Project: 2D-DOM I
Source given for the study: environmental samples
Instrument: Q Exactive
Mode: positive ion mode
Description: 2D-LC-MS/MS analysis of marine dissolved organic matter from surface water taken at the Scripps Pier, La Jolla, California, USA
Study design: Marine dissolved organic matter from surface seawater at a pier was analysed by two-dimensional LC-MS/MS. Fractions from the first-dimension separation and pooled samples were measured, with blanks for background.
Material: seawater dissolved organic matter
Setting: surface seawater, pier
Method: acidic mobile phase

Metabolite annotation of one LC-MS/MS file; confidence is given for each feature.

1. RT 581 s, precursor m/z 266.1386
peak_list = [(196.061, 55, "C9H10NO4+ (C5H10 lost)"), (224.092, 100, "C11H14NO4+ (C3H6 lost)"), (266.140, 23, "C14H20NO4+ (precursor)")]
Call: Composition C14H20NO4+; not identified further. (p = 0.99)

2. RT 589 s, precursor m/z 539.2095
peak_list = [(80.071, 7), (195.063, 15, "C8H12NaO4+"), (281.100, 39, "C12H18NaO6+"), (367.137, 26, "C16H24NaO8+"), (453.171, 14), (539.209, 100, "C24H36NaO12+ (precursor)")]
Call: Composition C24H36NaO12+; not identified further. (p = 1.00)

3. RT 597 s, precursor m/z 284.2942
peak_list = [(83.086, 5, "C6H11+"), (128.144, 15, "C8H18N+"), (142.159, 100, "C9H20N+"), (156.175, 17, "C10H22N+")]
Call: Composition C18H38NO+; not identified further. (p = 0.99)

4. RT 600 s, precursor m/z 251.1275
peak_list = [(95.086, 21, "C7H11+"), (107.086, 23, "C8H11+"), (109.102, 20, "C8H13+"), (121.065, 43, "C8H9O+"), (121.102, 26, "C9H13+"), (127.112, 21, "C8H15O+"), (133.101, 19, "C10H13+"), (135.117, 27, "C10H15+"), (145.101, 21, "C11H13+"), (159.117, 24, "C12H15+ (C2H4O4 lost)"), (163.112, 100, "C11H15O+ (C3H4O3 lost)"), (175.149, 32), (177.091, 27, "C11H13O2+ (C3H6O2 lost)"), (191.107, 77, "C12H15O2+ (C2H4O2 lost)"), (215.180, 38), (219.102, 73, "C13H15O3+ (CH4O lost)"), (233.190, 39), (251.128, 22, "C14H19O4+ (precursor)")]
Call: Composition C14H19O4+; not identified further. (p = 1.00)

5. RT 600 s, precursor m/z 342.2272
peak_list = [(95.016, 15), (95.086, 11, "C7H11+"), (107.086, 8, "C8H11+"), (149.096, 24, "C10H13O+"), (191.107, 22), (201.163, 10), (223.134, 8, "C13H19O3+"), (229.158, 32, "C16H21O+"), (247.169, 20, "C16H23O2+ (C2H9NO3 lost)"), (257.153, 12, "C17H21O2+ (CH11NO3 lost)"), (275.164, 66, "C17H23O3+ (CH9NO2 lost)"), (279.196, 100, "C17H27O3+ (CH5NO2 lost)"), (293.174, 28), (301.139, 14), (301.176, 21), (311.186, 21, "C17H27O5+ (CH5N lost)"), (324.244, 31), (325.201, 36, "C18H29O5+ (NH3 lost)")]
Call: Likely formula C18H28O5 ([M+NH4]+, ion C18H32NO5+). (p = 0.95)

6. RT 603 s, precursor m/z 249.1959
peak_list = [(130.159, 100, "C8H20N+"), (156.138, 14, "C9H18NO+ (C6H7N lost)"), (249.197, 75, "C15H25N2O+ (precursor)")]
Call: Likely formula C15H24N2O ([M+H]+, ion C15H25N2O+). Likely class: Benzene and substituted derivatives. (p = 0.99).
Candidates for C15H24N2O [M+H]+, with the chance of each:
  1,1-dibutyl-3-phenylurea, CCCCN(CCCC)C(=O)Nc1ccccc1, p=0.46
  CC(C)CN(CC(C)C)C(=O)Nc1ccccc1, p=0.11
  something else, p=0.43

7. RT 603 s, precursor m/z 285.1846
peak_list = [(85.065, 100, "C5H9O+"), (155.085, 12, "C12H11+"), (207.117, 9, "C16H15+ (C3H10O2 lost)"), (225.127, 49, "C16H17O+ (C3H8O lost)"), (267.174, 11, "C19H23O+ (H2O lost)"), (285.180, 5)]
Call: Composition C19H25O2+; not identified further. (p = 1.00)

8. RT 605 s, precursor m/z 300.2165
peak_list = [(109.102, 8, "C8H13+"), (135.081, 8, "C9H11O+"), (137.096, 5, "C9H13O+"), (139.075, 6, "C8H11O2+"), (149.133, 6, "C11H17+"), (151.148, 6, "C11H19+"), (191.143, 4, "C13H19O+"), (193.159, 7, "C13H21O+"), (195.138, 100, "C12H19O2+"), (237.148, 6, "C14H21O3+ (C2H9NO lost)"), (283.190, 74, "C16H27O4+ (NH3 lost)")]
Call: Composition C16H30NO4+; not identified further. (p = 1.00)

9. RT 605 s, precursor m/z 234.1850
peak_list = [(105.034, 64, "C7H5O+"), (120.081, 42, "C8H10N+"), (178.123, 5, "C11H16NO+ (C4H8 lost)"), (216.146, 4), (234.185, 100, "C15H24NO+ (precursor)")]
Call: Composition C15H24NO+; not identified further. Likely class: Benzene and substituted derivatives. (p = 1.00)

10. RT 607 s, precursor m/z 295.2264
peak_list = [(83.086, 9, "C6H11+"), (90.977, 27), (95.086, 15, "C7H11+"), (99.081, 12, "C6H11O+"), (107.086, 15, "C8H11+"), (109.102, 42, "C8H13+"), (121.101, 12, "C9H13+"), (123.117, 8, "C9H15+"), (135.117, 9, "C10H15+"), (149.133, 100, "C11H17+"), (158.964, 16), (201.165, 13, "C15H21+ (C3H10O3 lost)"), (219.174, 11, "C15H23O+ (C3H8O2 lost)"), (232.076, 15), (250.086, 9), (259.206, 10, "C18H27O+ (2 H2O lost)"), (277.216, 19), (295.226, 85, "C18H31O3+ (precursor)")]
Call: Composition C18H31O3+; not identified further. (p = 0.99)

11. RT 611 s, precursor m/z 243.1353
peak_list = [(79.055, 2, "C6H7+"), (81.071, 19, "C6H9+"), (83.086, 2, "C6H11+"), (95.086, 3, "C7H11+"), (109.065, 18, "C7H9O+"), (109.102, 2, "C8H13+"), (113.060, 5, "C6H9O2+"), (123.117, 2, "C9H15+"), (127.076, 31, "C7H11O2+"), (141.091, 24, "C8H13O2+"), (155.070, 2), (173.081, 2), (183.138, 5, "C11H19O2+ (C3HNa lost)"), (187.097, 5), (211.133, 2), (215.165, 2), (229.144, 2), (243.136, 100, "C14H20NaO2+ (precursor)")]
Call: Composition C14H20NaO2+; not identified further. Another ion of the same compound would help confirm this. (p = 0.96)

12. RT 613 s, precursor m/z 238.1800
peak_list = [(87.977, 13), (100.867, 12), (109.101, 13, "C8H13+"), (137.060, 11, "C8H9O2+"), (151.075, 15, "C9H11O2+ (C5H13N lost)"), (165.091, 100, "C10H13O2+ (C4H11N lost)"), (173.964, 11), (173.979, 12), (208.791, 11), (221.154, 40, "C14H21O2+ (NH3 lost)"), (234.243, 13)]
Call: Composition C14H24NO2+; not identified further. (p = 1.00)

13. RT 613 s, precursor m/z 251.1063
peak_list = [(105.034, 5, "C7H5O+"), (145.029, 5, "C9H5O2+"), (152.062, 5), (165.070, 8, "C13H9+ (C4H6O2 lost)"), (167.086, 99, "C13H11+ (C4H4O2 lost)"), (177.070, 9, "C14H9+ (C3H6O2 lost)"), (178.078, 19, "C14H10+•"), (179.086, 16, "C14H11+ (C3H4O2 lost)"), (181.065, 6, "C13H9O+ (C4H6O lost)"), (194.073, 6), (195.081, 81, "C14H11O+ (C3H4O lost)"), (205.062, 10), (223.075, 100, "C15H11O2+ (C2H4 lost)"), (233.060, 16)]
Call: Composition C17H15O2+; not identified further. (p = 1.00)

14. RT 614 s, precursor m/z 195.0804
peak_list = [(83.050, 3), (89.060, 6), (95.086, 2), (105.034, 7, "C7H5O+ (C7H6 lost)"), (111.081, 2), (135.044, 3), (136.048, 6), (137.096, 2), (139.112, 2), (152.062, 6, "C12H8+•"), (153.069, 4, "C12H9+ (C2H2O lost)"), (165.070, 7, "C13H9+ (CH2O lost)"), (166.078, 2), (167.086, 45, "C13H11+ (CO lost)"), (177.070, 3, "C14H9+ (H2O lost)"), (178.078, 3), (181.065, 6, "C13H9O+ (CH2 lost)"), (195.081, 100, "C14H11O+ (precursor)")]
Call: Composition C14H11O+; not identified further. (p = 1.00)

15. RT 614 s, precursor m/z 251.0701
peak_list = [(152.062, 5), (165.070, 8, "C13H9+ (C3H2O3 lost)"), (167.086, 100, "C13H11+ (C3O3 lost)"), (177.070, 10, "C14H9+ (C2H2O3 lost)"), (178.078, 18, "C14H10+•"), (179.086, 17, "C14H11+ (C2O3 lost)"), (181.065, 6, "C13H9O+ (C3H2O2 lost)"), (194.072, 6), (195.081, 77, "C14H11O+ (C2O2 lost)"), (205.062, 9), (223.075, 100, "C15H11O2+ (CO lost)"), (233.060, 17, "C16H9O2+ (H2O lost)"), (251.070, 15, "C16H11O3+ (precursor)")]
Call: Composition C16H11O3+; not identified further. (p = 1.00)

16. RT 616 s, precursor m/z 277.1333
peak_list = [(91.055, 2, "C7H7+"), (115.055, 2, "C9H7+"), (118.065, 1, "C8H8N+"), (130.065, 1, "C9H8N+"), (132.081, 2, "C9H10N+"), (142.065, 6, "C10H8N+"), (143.073, 1), (144.081, 1, "C10H10N+"), (146.060, 8, "C9H8NO+"), (160.076, 8, "C10H10NO+"), (170.060, 13, "C11H8NO+"), (171.068, 1), (172.076, 1, "C11H10NO+"), (234.115, 1), (249.139, 10, "C17H17N2+ (CO lost)"), (259.123, 1, "C18H15N2+ (H2O lost)"), (259.206, 1), (277.134, 100, "C18H17N2O+ (precursor)")]
Call: Composition C18H17N2O+; not identified further. (p = 1.00)

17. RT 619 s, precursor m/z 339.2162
peak_list = [(111.044, 5, "C6H7O2+"), (153.055, 6, "C8H9O3+"), (181.049, 4, "C9H9O4+"), (191.107, 5, "C12H15O2+"), (209.117, 95, "C12H17O3+"), (219.102, 4), (237.092, 5), (237.112, 100, "C13H17O4+"), (265.086, 6), (283.154, 18, "C15H23O5+ (C4H8 lost)"), (293.175, 13, "C17H25O4+ (C2H6O lost)"), (339.218, 6, "C19H31O5+ (precursor)")]
Call: Likely formula C19H30O5 ([M+H]+, ion C19H31O5+). Likely class: Carboxylic acids and derivatives. (p = 0.96)

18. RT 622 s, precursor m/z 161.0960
peak_list = [(88.022, 2), (91.055, 5, "C7H7+ (C4H6O lost)"), (93.070, 1, "C7H9+ (C4H4O lost)"), (105.070, 21, "C8H9+ (C3H4O lost)"), (115.054, 1, "C9H7+ (C2H6O lost)"), (119.086, 2, "C9H11+ (C2H2O lost)"), (121.065, 2, "C8H9O+ (C3H4 lost)"), (128.062, 2), (131.086, 3, "C10H11+ (CH2O lost)"), (133.065, 2, "C9H9O+ (C2H4 lost)"), (133.101, 20, "C10H13+ (CO lost)"), (146.073, 7, "C10H10O+•"), (161.096, 100, "C11H13O+ (precursor)")]
Call: Composition C11H13O+; not identified further. (p = 1.00)

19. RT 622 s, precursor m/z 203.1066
peak_list = [(105.070, 4, "C8H9+ (C5H6O2 lost)"), (119.086, 4, "C9H11+ (C4H4O2 lost)"), (133.101, 7, "C10H13+ (C3H2O2 lost)"), (161.096, 100, "C11H13O+ (C2H2O lost)"), (175.112, 23, "C12H15O+ (CO lost)"), (203.107, 54, "C13H15O2+ (precursor)")]
Call: Composition C13H15O2+; not identified further. (p = 1.00)

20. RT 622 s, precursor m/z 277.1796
peak_list = [(89.024, 17, "C3H5O3+"), (91.055, 10, "C7H7+"), (117.055, 15, "C5H9O3+"), (121.102, 11, "C9H13+"), (133.101, 10, "C10H13+"), (149.023, 100, "C8H5O3+"), (161.096, 70, "C11H13O+"), (165.055, 35, "C9H9O3+"), (173.133, 11, "C13H17+"), (175.112, 22, "C12H15O+"), (179.107, 23, "C11H15O2+ (C6H10O lost)"), (185.133, 31, "C14H17+ (C3H8O3 lost)"), (203.107, 56, "C13H15O2+ (C4H10O lost)"), (203.143, 10, "C14H19O+ (C3H6O2 lost)"), (221.117, 97, "C13H17O3+ (C4H8 lost)"), (241.195, 14), (259.206, 41), (277.178, 28, "C17H25O3+ (precursor)")]
Call: Composition C17H25O3+; not identified further. (p = 1.00)

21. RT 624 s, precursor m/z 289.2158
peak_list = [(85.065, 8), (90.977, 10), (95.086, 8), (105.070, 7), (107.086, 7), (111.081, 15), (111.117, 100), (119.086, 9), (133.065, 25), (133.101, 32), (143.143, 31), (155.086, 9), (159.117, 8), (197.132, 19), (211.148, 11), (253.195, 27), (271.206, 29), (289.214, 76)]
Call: No annotation.

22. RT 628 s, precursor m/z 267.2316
peak_list = [(81.071, 23, "C6H9+"), (83.086, 19, "C6H11+"), (85.065, 64, "C5H9O+"), (95.086, 48, "C7H11+"), (98.985, 30), (107.086, 35, "C8H11+"), (109.102, 100, "C8H13+"), (121.101, 26, "C9H13+"), (123.117, 52, "C9H15+"), (125.096, 12, "C8H13O+"), (127.112, 15, "C8H15O+"), (135.117, 38, "C10H15+"), (149.133, 17, "C11H17+"), (151.148, 19, "C11H19+"), (175.148, 13), (191.180, 39, "C14H23+ (C3H8O2 lost)"), (209.190, 13, "C14H25O+ (C3H6O lost)"), (231.211, 28, "C17H27+ (2 H2O lost)")]
Call: Composition C17H31O2+; not identified further. (p = 1.00)

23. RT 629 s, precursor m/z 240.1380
peak_list = [(91.055, 1, "C7H7+"), (92.058, 2), (105.034, 4, "C7H5O+"), (106.037, 3), (106.066, 3, "C7H8N+"), (109.065, 2, "C7H9O+"), (120.081, 1, "C8H10N+"), (123.081, 1, "C8H11O+"), (182.097, 1, "C13H12N+ (C3H6O lost)"), (183.105, 1, "C13H13N+•"), (184.113, 1, "C13H14N+ (C3H4O lost)"), (197.120, 1, "C14H15N+•"), (210.091, 1, "C14H12NO+ (C2H6 lost)"), (211.099, 1, "C14H13NO+•"), (212.108, 2, "C14H14NO+ (C2H4 lost)"), (212.143, 2, "C15H18N+ (CO lost)"), (225.115, 2, "C15H15NO+•"), (240.139, 100, "C16H18NO+ (precursor)")]
Call: Composition C16H18NO+; not identified further. (p = 0.97)

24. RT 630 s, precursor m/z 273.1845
peak_list = [(89.060, 66), (97.102, 5, "C7H13+"), (129.070, 69, "C10H9+"), (157.101, 12, "C12H13+"), (159.117, 51, "C12H15+"), (171.117, 23, "C13H15+"), (181.101, 34), (185.133, 60, "C14H17+ (C4H8O2 lost)"), (199.112, 15, "C14H15O+ (C4H10O lost)"), (203.107, 23, "C13H15O2+ (C5H10 lost)"), (211.148, 8, "C16H19+ (C2H6O2 lost)"), (213.128, 8, "C15H17O+ (C3H8O lost)"), (213.164, 12, "C16H21+ (C2H4O2 lost)"), (227.179, 45, "C17H23+ (CH2O2 lost)"), (237.164, 100, "C18H21+ (2 H2O lost)"), (255.174, 55, "C18H23O+ (H2O lost)"), (273.183, 24, "C18H25O2+ (precursor)")]
Call: Composition C18H25O2+; not identified further. (p = 1.00)

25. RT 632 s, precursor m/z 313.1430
peak_list = [(91.055, 100, "C7H7+"), (149.023, 45, "C8H5O3+")]
Call: Composition C19H21O4+; not identified further. (p = 1.00)

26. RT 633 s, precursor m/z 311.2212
peak_list = [(95.086, 5, "C7H11+"), (109.102, 12, "C8H13+"), (135.081, 5, "C9H11O+"), (137.096, 5, "C9H13O+"), (139.076, 7, "C8H11O2+"), (149.023, 4), (149.133, 9, "C11H17+"), (151.148, 9, "C11H19+"), (167.143, 5, "C11H19O+"), (193.159, 5, "C13H21O+"), (195.138, 100, "C12H19O2+"), (199.098, 5), (255.159, 18, "C14H23O4+ (C4H8 lost)"), (293.249, 5)]
Call: Likely formula C18H30O4 ([M+H]+, ion C18H31O4+). (p = 0.91)

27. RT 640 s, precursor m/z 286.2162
peak_list = [(109.102, 6, "C8H13+"), (123.117, 4, "C9H15+"), (174.091, 100, "C11H12NO+"), (269.248, 13), (286.217, 100, "C19H28NO+ (precursor)")]
Call: Composition C19H28NO+; not identified further. (p = 1.00)

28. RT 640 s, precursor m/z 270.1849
peak_list = [(172.112, 6, "C12H14N+ (C6H10O lost)"), (212.144, 12, "C15H18N+ (C3H6O lost)"), (214.159, 100, "C15H20N+ (C3H4O lost)"), (242.118, 4), (252.174, 13, "C18H22N+ (H2O lost)"), (255.126, 5), (270.187, 74, "C18H24NO+ (precursor)")]
Call: Likely formula C18H23NO ([M+H]+, ion C18H24NO+). Likely class: Indoles and derivatives. (p = 0.85)

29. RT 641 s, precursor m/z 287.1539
peak_list = [(180.081, 100, "C13H10N+"), (181.089, 62, "C13H11N+•"), (195.092, 4, "C13H11N2+ (C7H8 lost)"), (287.154, 22, "C20H19N2+ (precursor)")]
Call: Likely formula C20H18N2 ([M+H]+, ion C20H19N2+). (p = 0.72)
